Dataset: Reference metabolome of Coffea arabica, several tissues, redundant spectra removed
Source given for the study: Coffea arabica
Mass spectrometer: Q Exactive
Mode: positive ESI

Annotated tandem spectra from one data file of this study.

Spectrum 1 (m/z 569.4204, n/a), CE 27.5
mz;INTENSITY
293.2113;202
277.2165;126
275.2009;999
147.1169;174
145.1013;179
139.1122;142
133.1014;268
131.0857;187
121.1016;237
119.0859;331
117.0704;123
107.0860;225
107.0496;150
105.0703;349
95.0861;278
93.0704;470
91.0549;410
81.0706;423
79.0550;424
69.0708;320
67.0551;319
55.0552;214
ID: Composition C36H57O5+; not identified further.
Annotated peaks: 55.0552 C4H7+ | 67.0551 C5H7+ | 69.0708 C5H9+ | 79.0550 C6H7+ | 81.0706 C6H9+ | 91.0549 C7H7+ | 93.0704 C7H9+ | 95.0861 C7H11+ | 105.0703 C8H9+ | 107.0496 C7H7O+ | 107.0860 C8H11+ | 117.0704 C9H9+ | 119.0859 C9H11+ | 121.1016 C9H13+ | 131.0857 C10H11+ | 133.1014 C10H13+ | 139.1122 C9H15O+ | 145.1013 C11H13+ | 147.1169 C11H15+ | 275.2009 C18H27O2+ | 277.2165 C18H29O2+ | 293.2113 C18H29O3+

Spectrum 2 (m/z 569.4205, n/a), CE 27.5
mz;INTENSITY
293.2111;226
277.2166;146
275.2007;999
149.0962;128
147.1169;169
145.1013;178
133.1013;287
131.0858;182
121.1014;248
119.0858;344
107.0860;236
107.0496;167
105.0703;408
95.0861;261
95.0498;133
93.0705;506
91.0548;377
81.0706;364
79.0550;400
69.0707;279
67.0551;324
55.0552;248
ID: Composition C36H57O5+; not identified further.
Annotated peaks: 55.0552 C4H7+ | 67.0551 C5H7+ | 69.0707 C5H9+ | 79.0550 C6H7+ | 81.0706 C6H9+ | 91.0548 C7H7+ | 93.0705 C7H9+ | 95.0498 C6H7O+ | 95.0861 C7H11+ | 105.0703 C8H9+ | 107.0496 C7H7O+ | 107.0860 C8H11+ | 119.0858 C9H11+ | 121.1014 C9H13+ | 131.0858 C10H11+ | 133.1013 C10H13+ | 145.1013 C11H13+ | 147.1169 C11H15+ | 149.0962 C10H13O+ | 275.2007 C18H27O2+ | 277.2166 C18H29O2+ | 293.2111 C18H29O3+

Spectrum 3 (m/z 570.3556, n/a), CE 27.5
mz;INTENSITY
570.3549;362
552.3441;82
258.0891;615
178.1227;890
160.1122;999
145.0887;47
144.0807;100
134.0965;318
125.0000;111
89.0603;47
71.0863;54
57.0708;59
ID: Best ion formula, uncertain: C30H53NO7P+.
Annotated peaks: 57.0708 C4H9+ | 71.0863 C5H11+ | 125.0000 C2H6O4P+ | 134.0965 C9H12N+ | 144.0807 C10H10N+ | 160.1122 C11H14N+ | 178.1227 C11H16NO+ | 258.0891 C11H17NO4P+ | 552.3441 C30H51NO6P+ | 570.3549 C30H53NO7P+ (precursor)

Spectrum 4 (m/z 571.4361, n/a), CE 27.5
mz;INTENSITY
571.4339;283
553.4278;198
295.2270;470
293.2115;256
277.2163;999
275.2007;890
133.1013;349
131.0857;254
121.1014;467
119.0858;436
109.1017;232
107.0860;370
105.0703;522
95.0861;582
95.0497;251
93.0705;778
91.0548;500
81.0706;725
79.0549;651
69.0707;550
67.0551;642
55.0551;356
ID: Best ion formula, uncertain: C36H59O5+.
Annotated peaks: 55.0551 C4H7+ | 67.0551 C5H7+ | 69.0707 C5H9+ | 79.0549 C6H7+ | 81.0706 C6H9+ | 91.0548 C7H7+ | 93.0705 C7H9+ | 95.0497 C6H7O+ | 95.0861 C7H11+ | 105.0703 C8H9+ | 107.0860 C8H11+ | 109.1017 C8H13+ | 119.0858 C9H11+ | 121.1014 C9H13+ | 131.0857 C10H11+ | 133.1013 C10H13+ | 275.2007 C18H27O2+ | 277.2163 C18H29O2+ | 293.2115 C18H29O3+ | 295.2270 C18H31O3+ | 553.4278 C36H57O4+ | 571.4339 C36H59O5+ (precursor)

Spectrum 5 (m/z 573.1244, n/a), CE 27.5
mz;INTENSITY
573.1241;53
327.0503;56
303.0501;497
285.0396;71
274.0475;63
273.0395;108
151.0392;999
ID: Composition C27H25O14+; not identified further.
Annotated peaks: 151.0392 C8H7O3+ | 273.0395 C14H9O6+ | 285.0396 C15H9O6+ | 303.0501 C15H11O7+ | 327.0503 C17H11O7+ | 573.1241 C27H25O14+ (precursor)

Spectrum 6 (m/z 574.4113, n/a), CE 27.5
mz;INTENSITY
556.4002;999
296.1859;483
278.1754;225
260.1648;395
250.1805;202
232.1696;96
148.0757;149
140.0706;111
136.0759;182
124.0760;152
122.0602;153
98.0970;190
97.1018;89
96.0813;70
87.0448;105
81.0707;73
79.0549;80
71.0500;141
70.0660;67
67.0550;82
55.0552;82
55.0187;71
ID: Best ion formula, uncertain: C34H56NO6+.
Annotated peaks: 55.0187 C3H3O+ | 55.0552 C4H7+ | 67.0550 C5H7+ | 70.0660 C4H8N+ | 71.0500 C4H7O+ | 79.0549 C6H7+ | 81.0707 C6H9+ | 87.0448 C4H7O2+ | 96.0813 C6H10N+ | 97.1018 C7H13+ | 98.0970 C6H12N+ | 122.0602 C7H8NO+ | 124.0760 C7H10NO+ | 136.0759 C8H10NO+ | 140.0706 C7H10NO2+ | 148.0757 C9H10NO+ | 232.1696 C15H22NO+ | 250.1805 C15H24NO2+ | 260.1648 C16H22NO2+ | 278.1754 C16H24NO3+ | 296.1859 C16H26NO4+ | 556.4002 C34H54NO5+

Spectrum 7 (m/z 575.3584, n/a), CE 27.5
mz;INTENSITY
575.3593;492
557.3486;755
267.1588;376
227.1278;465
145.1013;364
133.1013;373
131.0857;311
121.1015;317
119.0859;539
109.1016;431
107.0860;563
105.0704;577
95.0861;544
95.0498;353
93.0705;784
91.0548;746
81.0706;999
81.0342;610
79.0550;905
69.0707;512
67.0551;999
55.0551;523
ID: Composition C33H51O8+; not identified further.
Annotated peaks: 55.0551 C4H7+ | 67.0551 C5H7+ | 69.0707 C5H9+ | 79.0550 C6H7+ | 81.0342 C5H5O+ | 81.0706 C6H9+ | 91.0548 C7H7+ | 93.0705 C7H9+ | 95.0498 C6H7O+ | 95.0861 C7H11+ | 105.0704 C8H9+ | 107.0860 C8H11+ | 109.1016 C8H13+ | 119.0859 C9H11+ | 121.1015 C9H13+ | 131.0857 C10H11+ | 133.1013 C10H13+ | 145.1013 C11H13+ | 227.1278 C12H19O4+ | 267.1588 C15H23O4+ | 557.3486 C33H49O7+ | 575.3593 C33H51O8+ (precursor)

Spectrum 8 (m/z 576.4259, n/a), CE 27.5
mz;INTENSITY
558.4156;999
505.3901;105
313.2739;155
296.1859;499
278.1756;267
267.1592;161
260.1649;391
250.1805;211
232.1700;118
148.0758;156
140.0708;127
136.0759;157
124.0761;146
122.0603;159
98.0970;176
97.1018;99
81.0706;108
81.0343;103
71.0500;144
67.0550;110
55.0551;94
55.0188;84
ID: Composition C34H58NO6+; not identified further.
Annotated peaks: 55.0188 C3H3O+ | 55.0551 C4H7+ | 67.0550 C5H7+ | 71.0500 C4H7O+ | 81.0343 C5H5O+ | 81.0706 C6H9+ | 97.1018 C7H13+ | 98.0970 C6H12N+ | 122.0603 C7H8NO+ | 124.0761 C7H10NO+ | 136.0759 C8H10NO+ | 140.0708 C7H10NO2+ | 148.0758 C9H10NO+ | 232.1700 C15H22NO+ | 250.1805 C15H24NO2+ | 260.1649 C16H22NO2+ | 267.1592 C15H23O4+ | 278.1756 C16H24NO3+ | 296.1859 C16H26NO4+ | 313.2739 C19H37O3+ | 505.3901 C31H53O5+ | 558.4156 C34H56NO5+

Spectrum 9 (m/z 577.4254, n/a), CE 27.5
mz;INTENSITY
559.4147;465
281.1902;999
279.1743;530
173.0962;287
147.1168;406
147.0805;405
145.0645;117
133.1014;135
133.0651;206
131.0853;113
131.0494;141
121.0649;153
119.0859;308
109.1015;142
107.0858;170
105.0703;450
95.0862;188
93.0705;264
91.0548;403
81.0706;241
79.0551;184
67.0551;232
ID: Composition C38H57O4+; not identified further.
Annotated peaks: 67.0551 C5H7+ | 79.0551 C6H7+ | 81.0706 C6H9+ | 91.0548 C7H7+ | 93.0705 C7H9+ | 95.0862 C7H11+ | 105.0703 C8H9+ | 107.0858 C8H11+ | 109.1015 C8H13+ | 119.0859 C9H11+ | 121.0649 C8H9O+ | 131.0494 C9H7O+ | 131.0853 C10H11+ | 133.0651 C9H9O+ | 133.1014 C10H13+ | 145.0645 C10H9O+ | 147.0805 C10H11O+ | 147.1168 C11H15+ | 173.0962 C12H13O+ | 279.1743 C20H23O+ | 281.1902 C20H25O+ | 559.4147 C38H55O3+

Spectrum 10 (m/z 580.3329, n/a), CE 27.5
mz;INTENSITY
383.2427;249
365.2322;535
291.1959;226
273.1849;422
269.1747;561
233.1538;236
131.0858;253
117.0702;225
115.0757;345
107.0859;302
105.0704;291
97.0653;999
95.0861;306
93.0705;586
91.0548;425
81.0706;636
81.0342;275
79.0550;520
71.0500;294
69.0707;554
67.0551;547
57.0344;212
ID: Ion C27H50NO12+, likely [M+NH4]+ of C27H46O12; structure open.
Annotated peaks: 57.0344 C3H5O+ | 67.0551 C5H7+ | 69.0707 C5H9+ | 71.0500 C4H7O+ | 79.0550 C6H7+ | 81.0342 C5H5O+ | 81.0706 C6H9+ | 91.0548 C7H7+ | 93.0705 C7H9+ | 95.0861 C7H11+ | 97.0653 C6H9O+ | 105.0704 C8H9+ | 107.0859 C8H11+ | 115.0757 C6H11O2+ | 117.0702 C9H9+ | 131.0858 C10H11+ | 233.1538 C15H21O2+ | 269.1747 C15H25O4+ | 273.1849 C18H25O2+ | 291.1959 C18H27O3+ | 383.2427 C21H35O6+

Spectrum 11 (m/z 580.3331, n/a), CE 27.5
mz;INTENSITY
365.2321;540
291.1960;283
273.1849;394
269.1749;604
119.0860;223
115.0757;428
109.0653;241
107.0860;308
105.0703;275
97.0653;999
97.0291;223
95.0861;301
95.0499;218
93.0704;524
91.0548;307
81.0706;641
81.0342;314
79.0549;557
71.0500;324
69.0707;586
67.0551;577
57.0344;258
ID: Ion C27H50NO12+, likely [M+NH4]+ of C27H46O12; structure open.
Annotated peaks: 57.0344 C3H5O+ | 67.0551 C5H7+ | 69.0707 C5H9+ | 71.0500 C4H7O+ | 79.0549 C6H7+ | 81.0342 C5H5O+ | 81.0706 C6H9+ | 91.0548 C7H7+ | 93.0704 C7H9+ | 95.0499 C6H7O+ | 95.0861 C7H11+ | 97.0291 C5H5O2+ | 97.0653 C6H9O+ | 105.0703 C8H9+ | 107.0860 C8H11+ | 109.0653 C7H9O+ | 115.0757 C6H11O2+ | 119.0860 C9H11+ | 269.1749 C15H25O4+ | 273.1849 C18H25O2+ | 291.1960 C18H27O3+

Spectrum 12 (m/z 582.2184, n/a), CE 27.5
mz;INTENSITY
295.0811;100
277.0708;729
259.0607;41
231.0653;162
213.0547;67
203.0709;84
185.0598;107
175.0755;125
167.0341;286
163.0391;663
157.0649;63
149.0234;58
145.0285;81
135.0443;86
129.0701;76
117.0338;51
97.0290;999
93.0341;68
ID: Ion C27H36NO13+, likely [M+NH4]+ of C27H32O13; structure open.
Annotated peaks: 93.0341 C6H5O+ | 97.0290 C5H5O2+ | 117.0338 C8H5O+ | 129.0701 C10H9+ | 135.0443 C8H7O2+ | 145.0285 C9H5O2+ | 149.0234 C8H5O3+ | 157.0649 C11H9O+ | 163.0391 C9H7O3+ | 167.0341 C8H7O4+ | 175.0755 C11H11O2+ | 185.0598 C12H9O2+ | 203.0709 C12H11O3+ | 213.0547 C13H9O3+ | 231.0653 C13H11O4+ | 259.0607 C14H11O5+ | 277.0708 C14H13O6+ | 295.0811 C14H15O7+

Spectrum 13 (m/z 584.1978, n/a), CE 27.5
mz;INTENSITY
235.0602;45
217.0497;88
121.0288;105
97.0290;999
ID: Ion C26H34NO14+, likely [M+NH4]+ of C26H30O14; structure open.
Annotated peaks: 97.0290 C5H5O2+ | 121.0288 C7H5O2+ | 217.0497 C12H9O4+ | 235.0602 C12H11O5+

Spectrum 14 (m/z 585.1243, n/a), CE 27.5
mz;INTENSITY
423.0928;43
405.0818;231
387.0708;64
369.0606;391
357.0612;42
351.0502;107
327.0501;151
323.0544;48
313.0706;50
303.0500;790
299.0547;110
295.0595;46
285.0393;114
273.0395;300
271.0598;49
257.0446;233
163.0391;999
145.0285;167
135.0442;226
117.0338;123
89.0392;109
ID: Composition C28H25O14+; not identified further. Class: Benzopyrans.
Annotated peaks: 89.0392 C7H5+ | 117.0338 C8H5O+ | 135.0442 C8H7O2+ | 145.0285 C9H5O2+ | 163.0391 C9H7O3+ | 257.0446 C14H9O5+ | 271.0598 C15H11O5+ | 273.0395 C14H9O6+ | 285.0393 C15H9O6+ | 299.0547 C16H11O6+ | 303.0500 C15H11O7+ | 313.0706 C17H13O6+ | 327.0501 C17H11O7+ | 351.0502 C19H11O7+ | 357.0612 C18H13O8+ | 369.0606 C19H13O8+ | 387.0708 C19H15O9+ | 405.0818 C19H17O10+ | 423.0928 C19H19O11+

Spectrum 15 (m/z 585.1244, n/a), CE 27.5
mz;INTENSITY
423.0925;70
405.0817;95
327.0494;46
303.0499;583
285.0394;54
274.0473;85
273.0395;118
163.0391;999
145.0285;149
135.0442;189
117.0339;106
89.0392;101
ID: Composition C28H25O14+; not identified further.
Annotated peaks: 89.0392 C7H5+ | 117.0339 C8H5O+ | 135.0442 C8H7O2+ | 145.0285 C9H5O2+ | 163.0391 C9H7O3+ | 273.0395 C14H9O6+ | 285.0394 C15H9O6+ | 303.0499 C15H11O7+ | 327.0494 C17H11O7+ | 405.0817 C19H17O10+ | 423.0925 C19H19O11+

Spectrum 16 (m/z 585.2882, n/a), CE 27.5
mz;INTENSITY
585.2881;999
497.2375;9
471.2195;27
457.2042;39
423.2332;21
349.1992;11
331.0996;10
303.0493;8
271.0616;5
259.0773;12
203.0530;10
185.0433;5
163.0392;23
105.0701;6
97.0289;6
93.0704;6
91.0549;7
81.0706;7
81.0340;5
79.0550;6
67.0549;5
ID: Ion C27H46NaO12+, likely [M+Na]+ of C27H46O12; structure open.
Annotated peaks: 67.0549 C5H7+ | 79.0550 C6H7+ | 81.0340 C5H5O+ | 81.0706 C6H9+ | 91.0549 C7H7+ | 93.0704 C7H9+ | 97.0289 C5H5O2+ | 105.0701 C8H9+ | 163.0392 C9H7O3+ | 185.0433 C6H10NaO5+ | 203.0530 C6H12NaO6+ | 271.0616 C15H11O5+ | 331.0996 C12H20NaO9+ | 349.1992 C18H30NaO5+ | 457.2042 C20H34NaO10+ | 471.2195 C21H36NaO10+ | 585.2881 C27H46NaO12+ (precursor)

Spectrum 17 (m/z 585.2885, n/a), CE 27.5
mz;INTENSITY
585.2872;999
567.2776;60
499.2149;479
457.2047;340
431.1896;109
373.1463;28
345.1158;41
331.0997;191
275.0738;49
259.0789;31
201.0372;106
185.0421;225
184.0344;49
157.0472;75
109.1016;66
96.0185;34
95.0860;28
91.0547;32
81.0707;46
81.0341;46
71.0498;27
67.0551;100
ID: Ion C27H46NaO12+, likely [M+Na]+ of C27H46O12; structure open.
Annotated peaks: 67.0551 C5H7+ | 71.0498 C4H7O+ | 81.0341 C5H5O+ | 81.0707 C6H9+ | 91.0547 C7H7+ | 95.0860 C7H11+ | 109.1016 C8H13+ | 157.0472 C5H10NaO4+ | 185.0421 C6H10NaO5+ | 201.0372 C6H10NaO6+ | 259.0789 C9H16NaO7+ | 275.0738 C9H16NaO8+ | 331.0997 C12H20NaO9+ | 345.1158 C13H22NaO9+ | 431.1896 C18H32NaO10+ | 457.2047 C20H34NaO10+ | 499.2149 C22H36NaO11+ | 567.2776 C27H44NaO11+ | 585.2872 C27H46NaO12+ (precursor)

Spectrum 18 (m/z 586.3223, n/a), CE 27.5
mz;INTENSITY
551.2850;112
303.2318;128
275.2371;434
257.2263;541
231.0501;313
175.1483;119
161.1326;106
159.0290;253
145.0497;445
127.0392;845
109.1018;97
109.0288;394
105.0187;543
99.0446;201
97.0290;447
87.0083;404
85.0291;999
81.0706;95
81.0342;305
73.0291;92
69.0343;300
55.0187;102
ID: Ion C29H48NO11+, likely [M+NH4]+ of C29H44O11; structure open.
Annotated peaks: 55.0187 C3H3O+ | 69.0343 C4H5O+ | 73.0291 C3H5O2+ | 81.0342 C5H5O+ | 81.0706 C6H9+ | 85.0291 C4H5O2+ | 87.0083 C3H3O3+ | 97.0290 C5H5O2+ | 99.0446 C5H7O2+ | 105.0187 C3H5O4+ | 109.0288 C6H5O2+ | 109.1018 C8H13+ | 127.0392 C6H7O3+ | 145.0497 C6H9O4+ | 159.0290 C6H7O5+ | 161.1326 C12H17+ | 175.1483 C13H19+ | 231.0501 C9H11O7+ | 257.2263 C19H29+ | 275.2371 C19H31O+ | 303.2318 C20H31O2+ | 551.2850 C29H43O10+

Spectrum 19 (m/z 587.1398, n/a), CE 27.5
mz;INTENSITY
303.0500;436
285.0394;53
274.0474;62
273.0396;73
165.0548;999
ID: Best ion formula, uncertain: C28H27O14+.
Annotated peaks: 165.0548 C9H9O3+ | 273.0396 C14H9O6+ | 285.0394 C15H9O6+ | 303.0500 C15H11O7+

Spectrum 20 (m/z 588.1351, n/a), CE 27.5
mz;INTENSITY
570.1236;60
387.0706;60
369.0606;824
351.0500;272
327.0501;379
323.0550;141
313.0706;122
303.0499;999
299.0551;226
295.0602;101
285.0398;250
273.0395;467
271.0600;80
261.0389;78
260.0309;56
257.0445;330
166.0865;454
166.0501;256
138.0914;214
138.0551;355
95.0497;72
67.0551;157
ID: Best ion formula, uncertain: C27H26NO14+.
Annotated peaks: 67.0551 C5H7+ | 95.0497 C6H7O+ | 138.0551 C7H8NO2+ | 138.0914 C8H12NO+ | 166.0501 C8H8NO3+ | 166.0865 C9H12NO2+ | 257.0445 C14H9O5+ | 261.0389 C13H9O6+ | 271.0600 C15H11O5+ | 273.0395 C14H9O6+ | 285.0398 C15H9O6+ | 295.0602 C17H11O5+ | 299.0551 C16H11O6+ | 303.0499 C15H11O7+ | 313.0706 C17H13O6+ | 323.0550 C18H11O6+ | 327.0501 C17H11O7+ | 351.0500 C19H11O7+ | 369.0606 C19H13O8+ | 387.0706 C19H15O9+ | 570.1236 C27H24NO13+

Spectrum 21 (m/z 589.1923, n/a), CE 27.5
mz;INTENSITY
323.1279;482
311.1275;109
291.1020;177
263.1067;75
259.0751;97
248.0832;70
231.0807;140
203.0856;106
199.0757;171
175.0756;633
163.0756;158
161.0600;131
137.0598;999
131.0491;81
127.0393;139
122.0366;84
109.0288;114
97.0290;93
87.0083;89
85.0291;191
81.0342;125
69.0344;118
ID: Composition C29H33O13+; not identified further.
Annotated peaks: 69.0344 C4H5O+ | 81.0342 C5H5O+ | 85.0291 C4H5O2+ | 87.0083 C3H3O3+ | 97.0290 C5H5O2+ | 109.0288 C6H5O2+ | 127.0393 C6H7O3+ | 131.0491 C9H7O+ | 137.0598 C8H9O2+ | 161.0600 C10H9O2+ | 163.0756 C10H11O2+ | 175.0756 C11H11O2+ | 199.0757 C13H11O2+ | 203.0856 C16H11+ | 231.0807 C17H11O+ | 259.0751 C18H11O2+ | 263.1067 C18H15O2+ | 291.1020 C19H15O3+ | 311.1275 C19H19O4+ | 323.1279 C20H19O4+

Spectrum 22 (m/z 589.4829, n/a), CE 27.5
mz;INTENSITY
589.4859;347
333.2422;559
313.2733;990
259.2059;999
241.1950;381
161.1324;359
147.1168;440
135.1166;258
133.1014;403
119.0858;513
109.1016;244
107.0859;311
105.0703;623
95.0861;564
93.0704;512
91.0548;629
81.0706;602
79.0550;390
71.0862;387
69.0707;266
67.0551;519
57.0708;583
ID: Ion C37H65O5+, likely [M+H]+ of C37H64O5; structure open.
Annotated peaks: 57.0708 C4H9+ | 67.0551 C5H7+ | 69.0707 C5H9+ | 71.0862 C5H11+ | 79.0550 C6H7+ | 81.0706 C6H9+ | 91.0548 C7H7+ | 93.0704 C7H9+ | 95.0861 C7H11+ | 105.0703 C8H9+ | 107.0859 C8H11+ | 109.1016 C8H13+ | 119.0858 C9H11+ | 133.1014 C10H13+ | 135.1166 C10H15+ | 147.1168 C11H15+ | 161.1324 C12H17+ | 241.1950 C18H25+ | 259.2059 C18H27O+ | 313.2733 C19H37O3+ | 333.2422 C21H33O3+ | 589.4859 C37H65O5+ (precursor)

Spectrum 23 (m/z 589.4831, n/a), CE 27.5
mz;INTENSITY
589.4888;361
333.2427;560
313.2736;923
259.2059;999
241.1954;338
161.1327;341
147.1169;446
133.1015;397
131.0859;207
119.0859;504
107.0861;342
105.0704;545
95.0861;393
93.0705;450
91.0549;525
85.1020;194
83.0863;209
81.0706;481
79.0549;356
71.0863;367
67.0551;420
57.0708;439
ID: Ion C37H65O5+, likely [M+H]+ of C37H64O5; structure open.
Annotated peaks: 57.0708 C4H9+ | 67.0551 C5H7+ | 71.0863 C5H11+ | 79.0549 C6H7+ | 81.0706 C6H9+ | 83.0863 C6H11+ | 85.1020 C6H13+ | 91.0549 C7H7+ | 93.0705 C7H9+ | 95.0861 C7H11+ | 105.0704 C8H9+ | 107.0861 C8H11+ | 119.0859 C9H11+ | 131.0859 C10H11+ | 133.1015 C10H13+ | 147.1169 C11H15+ | 161.1327 C12H17+ | 241.1954 C18H25+ | 259.2059 C18H27O+ | 313.2736 C19H37O3+ | 333.2427 C21H33O3+ | 589.4888 C37H65O5+ (precursor)

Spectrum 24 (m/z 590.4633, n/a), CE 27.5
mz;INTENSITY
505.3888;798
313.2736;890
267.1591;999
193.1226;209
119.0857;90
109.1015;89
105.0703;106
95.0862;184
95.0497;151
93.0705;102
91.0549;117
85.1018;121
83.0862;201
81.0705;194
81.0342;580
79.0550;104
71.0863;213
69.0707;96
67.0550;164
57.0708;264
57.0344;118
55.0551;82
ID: Ion C32H64NO8+, likely [M+NH4]+ of C32H60O8; structure open.
Annotated peaks: 55.0551 C4H7+ | 57.0344 C3H5O+ | 57.0708 C4H9+ | 67.0550 C5H7+ | 69.0707 C5H9+ | 71.0863 C5H11+ | 79.0550 C6H7+ | 81.0342 C5H5O+ | 81.0705 C6H9+ | 83.0862 C6H11+ | 85.1018 C6H13+ | 91.0549 C7H7+ | 93.0705 C7H9+ | 95.0497 C6H7O+ | 95.0862 C7H11+ | 105.0703 C8H9+ | 109.1015 C8H13+ | 119.0857 C9H11+ | 193.1226 C12H17O2+ | 267.1591 C15H23O4+ | 313.2736 C19H37O3+ | 505.3888 C31H53O5+

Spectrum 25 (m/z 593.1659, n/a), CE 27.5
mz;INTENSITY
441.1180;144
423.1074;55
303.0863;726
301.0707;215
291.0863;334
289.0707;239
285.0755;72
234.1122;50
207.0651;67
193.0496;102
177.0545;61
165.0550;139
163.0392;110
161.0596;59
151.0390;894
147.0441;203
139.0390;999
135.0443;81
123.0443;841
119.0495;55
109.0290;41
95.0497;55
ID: Ion C31H29O12+, likely [M+H]+ of C31H28O12; structure open. Class: Flavonoids.
Annotated peaks: 95.0497 C6H7O+ | 109.0290 C6H5O2+ | 119.0495 C8H7O+ | 123.0443 C7H7O2+ | 135.0443 C8H7O2+ | 139.0390 C7H7O3+ | 147.0441 C9H7O2+ | 151.0390 C8H7O3+ | 161.0596 C10H9O2+ | 163.0392 C9H7O3+ | 165.0550 C9H9O3+ | 177.0545 C10H9O3+ | 193.0496 C10H9O4+ | 207.0651 C11H11O4+ | 285.0755 C16H13O5+ | 289.0707 C15H13O6+ | 291.0863 C15H15O6+ | 301.0707 C16H13O6+ | 303.0863 C16H15O6+ | 423.1074 C23H19O8+ | 441.1180 C23H21O9+
Possible structures for C31H28O12 [M+H]+ (probability): 0.10 8,8'-Methylenebiscatechin, Oc1ccc(C2Oc3c(Cc4c(O)cc(O)c5c4OC(c4ccc(O)c(O)c4)C(O)C5)c(O)cc(O)c3CC2O)cc1O | 0.09 Oc1ccc(C2Oc3cc(O)c(Cc4c(O)cc(O)c5c4OC(c4ccc(O)c(O)c4)C(O)C5)c(O)c3CC2O)cc1O | 0.08 Oc1ccc(C2Oc3cc(O)c(Cc4c(O)cc5c(c4O)CC(O)C(c4ccc(O)c(O)c4)O5)c(O)c3CC2O)cc1O | 0.73 none of these
